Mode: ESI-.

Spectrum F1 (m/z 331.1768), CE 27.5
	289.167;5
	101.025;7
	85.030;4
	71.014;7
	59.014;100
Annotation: Likely formula C16H28O7 ([M-H]-, ion C16H27O7-). (p = 0.97).
Assigned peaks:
  59.014 = C2H3O2-
  71.014 = C3H3O2-
  85.030 = C4H5O2-
  101.025 = C4H5O3-
  289.167 = C14H25O6- loss of C2H2O

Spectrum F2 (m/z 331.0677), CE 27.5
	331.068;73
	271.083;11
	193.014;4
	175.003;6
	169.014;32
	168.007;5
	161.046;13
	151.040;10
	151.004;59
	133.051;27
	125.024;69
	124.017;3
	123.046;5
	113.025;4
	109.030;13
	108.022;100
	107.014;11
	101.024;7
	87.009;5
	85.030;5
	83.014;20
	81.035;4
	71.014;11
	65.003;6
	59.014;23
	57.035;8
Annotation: Likely formula C13H16O10 ([M-H]-, ion C13H15O10-). (p = 0.99).
Assigned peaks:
  57.035 = C3H5O-
  59.014 = C2H3O2-
  65.003 = C4HO-
  71.014 = C3H3O2-
  81.035 = C5H5O-
  83.014 = C4H3O2-
  85.030 = C4H5O2-
  87.009 = C3H3O3-
  101.024 = C4H5O3-
  108.022 = C6H4O2-•
  109.030 = C6H5O2-
  123.046 = C7H7O2-
  125.024 = C6H5O3-
  133.051 = C5H9O4-
  151.040 = C8H7O3-
  161.046 = C6H9O5-
  169.014 = C7H5O5-
  193.014 = C9H5O5-
  331.068 = C13H15O10- (precursor)

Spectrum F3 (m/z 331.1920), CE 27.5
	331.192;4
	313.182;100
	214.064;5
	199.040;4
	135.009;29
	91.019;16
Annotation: Likely formula C20H28O4 ([M-H]-, ion C20H27O4-). Likely class: Benzopyrans. (p = 0.98).
Assigned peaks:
  313.182 = C20H25O3- loss of H2O
  331.192 = C20H27O4- (precursor)

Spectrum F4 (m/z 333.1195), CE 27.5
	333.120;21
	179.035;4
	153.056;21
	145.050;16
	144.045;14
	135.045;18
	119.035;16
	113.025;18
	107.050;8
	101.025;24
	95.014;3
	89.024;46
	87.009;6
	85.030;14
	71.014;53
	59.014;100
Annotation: Likely formula C14H22O9 ([M-H]-, ion C14H21O9-). (p = 0.97).
Assigned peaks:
  59.014 = C2H3O2-
  71.014 = C3H3O2-
  85.030 = C4H5O2-
  87.009 = C3H3O3-
  89.024 = C3H5O3-
  101.025 = C4H5O3-
  107.050 = C7H7O-
  113.025 = C5H5O3-
  119.035 = C4H7O4-
  135.045 = C8H7O2-
  153.056 = C8H9O3-
  333.120 = C14H21O9- (precursor)

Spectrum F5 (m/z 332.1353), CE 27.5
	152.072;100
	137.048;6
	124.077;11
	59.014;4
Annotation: Likely formula C14H23NO8 ([M-H]-, ion C14H22NO8-). (p = 0.98).
Assigned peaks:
  59.014 = C2H3O2-
  124.077 = C7H10NO-
  152.072 = C8H10NO2-

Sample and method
Source given for the study: Prunus persica
Acquired on: Q Exactive
Data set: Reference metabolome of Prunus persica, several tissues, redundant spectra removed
